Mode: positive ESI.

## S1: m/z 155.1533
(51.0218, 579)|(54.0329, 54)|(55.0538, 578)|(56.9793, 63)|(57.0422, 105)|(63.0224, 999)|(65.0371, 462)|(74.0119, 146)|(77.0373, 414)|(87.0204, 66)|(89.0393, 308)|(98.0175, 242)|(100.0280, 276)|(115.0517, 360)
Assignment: The ion is C9H19N2+. RT 0.9 min.
Fragment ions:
  77.0373: C6H5+
  65.0371: C5H5+
  63.0224: C5H3+
  55.0538: C4H7+
  54.0329: C3H4N+
  51.0218: C4H3+

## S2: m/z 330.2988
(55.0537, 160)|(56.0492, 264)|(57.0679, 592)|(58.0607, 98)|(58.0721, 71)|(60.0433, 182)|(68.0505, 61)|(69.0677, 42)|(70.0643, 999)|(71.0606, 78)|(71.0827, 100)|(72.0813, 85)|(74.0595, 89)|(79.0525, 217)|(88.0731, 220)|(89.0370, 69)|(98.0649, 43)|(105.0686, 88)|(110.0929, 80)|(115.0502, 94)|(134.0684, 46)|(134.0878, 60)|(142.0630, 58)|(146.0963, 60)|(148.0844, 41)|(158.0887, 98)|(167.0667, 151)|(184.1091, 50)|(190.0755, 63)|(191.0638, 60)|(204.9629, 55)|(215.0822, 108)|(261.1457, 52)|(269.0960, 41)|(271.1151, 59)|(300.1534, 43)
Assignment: The ion is C19H40NO3+. RT 2.3 min.
Fragment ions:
  105.0686: C8H9+
  89.0370: C7H5+
  79.0525: C6H7+
  55.0537: C4H7+

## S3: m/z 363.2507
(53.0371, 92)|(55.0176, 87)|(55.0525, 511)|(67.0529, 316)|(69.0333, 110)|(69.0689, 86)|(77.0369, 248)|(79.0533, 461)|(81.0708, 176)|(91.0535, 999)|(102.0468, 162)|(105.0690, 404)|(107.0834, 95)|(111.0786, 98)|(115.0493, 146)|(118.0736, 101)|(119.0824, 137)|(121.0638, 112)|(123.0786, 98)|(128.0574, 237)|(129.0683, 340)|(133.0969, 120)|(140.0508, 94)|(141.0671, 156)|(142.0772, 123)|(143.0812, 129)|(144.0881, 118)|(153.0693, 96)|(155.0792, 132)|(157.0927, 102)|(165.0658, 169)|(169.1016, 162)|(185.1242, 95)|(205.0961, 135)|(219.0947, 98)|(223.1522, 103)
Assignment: Ion C22H35O4+, likely [M+H]+ of C22H34O4; structure open. RT 1.6 min.
Fragment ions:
  169.1016: C13H13+
  153.0693: C12H9+
  129.0683: C10H9+
  123.0786: C8H11O+
  121.0638: C8H9O+
  111.0786: C7H11O+
  105.0690: C8H9+
  91.0535: C7H7+
  81.0708: C6H9+
  79.0533: C6H7+
  77.0369: C6H5+
  69.0689: C5H9+
  69.0333: C4H5O+
  67.0529: C5H7+
  55.0525: C4H7+
  55.0176: C3H3O+
  53.0371: C4H5+

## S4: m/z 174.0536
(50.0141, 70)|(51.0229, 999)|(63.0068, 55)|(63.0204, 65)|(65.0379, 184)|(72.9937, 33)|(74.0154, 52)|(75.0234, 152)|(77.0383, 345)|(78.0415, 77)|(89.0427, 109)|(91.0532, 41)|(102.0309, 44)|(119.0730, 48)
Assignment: The ion is C10H8NO2+. RT 1.4 min.
Fragment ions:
  91.0532: C7H7+
  77.0383: C6H5+
  65.0379: C5H5+
  51.0229: C4H3+

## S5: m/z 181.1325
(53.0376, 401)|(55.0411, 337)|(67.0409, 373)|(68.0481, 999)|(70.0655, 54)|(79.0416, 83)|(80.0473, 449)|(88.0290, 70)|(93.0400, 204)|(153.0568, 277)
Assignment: The ion is C10H17N2O+. RT 1.0 min.
Fragment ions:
  70.0655: C4H8N+
  68.0481: C4H6N+
  53.0376: C4H5+

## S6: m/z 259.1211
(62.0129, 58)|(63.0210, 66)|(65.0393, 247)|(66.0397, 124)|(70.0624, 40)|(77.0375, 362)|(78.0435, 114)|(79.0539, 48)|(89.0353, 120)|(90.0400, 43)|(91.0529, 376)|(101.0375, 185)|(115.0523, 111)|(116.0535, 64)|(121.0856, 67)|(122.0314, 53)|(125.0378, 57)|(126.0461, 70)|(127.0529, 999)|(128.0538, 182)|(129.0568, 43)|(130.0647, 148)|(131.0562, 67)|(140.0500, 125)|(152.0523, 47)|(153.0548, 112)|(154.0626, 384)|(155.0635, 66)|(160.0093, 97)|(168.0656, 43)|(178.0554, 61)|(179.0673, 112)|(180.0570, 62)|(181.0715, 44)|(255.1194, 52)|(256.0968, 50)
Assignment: Ion C18H15N2+, likely [M+H]+ of C18H14N2; structure open. RT 1.5 min.
Fragment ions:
  140.0500: C10H6N+
  130.0647: C9H8N+
  127.0529: C10H7+
  115.0523: C9H7+
  101.0375: C8H5+
  91.0529: C7H7+
  79.0539: C6H7+
  77.0375: C6H5+
  65.0393: C5H5+
Structure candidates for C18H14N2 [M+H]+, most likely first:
  1-benzyl-9H-pyrido[3,4-b]indole, c1ccc(Cc2nccc3c2[nH]c2ccccc23)cc1: 0.09
  Marinoquinoline C, c1ccc(Cc2nc3ccccc3c3cc[nH]c23)cc1: 0.04
  not listed: 0.87

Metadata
Organism: Antarctic bacteria
MS platform: Agilent QTOF
Project: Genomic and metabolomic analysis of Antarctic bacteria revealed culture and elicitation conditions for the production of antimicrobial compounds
Keywords: Metabolome, Antarctic, Bacteria
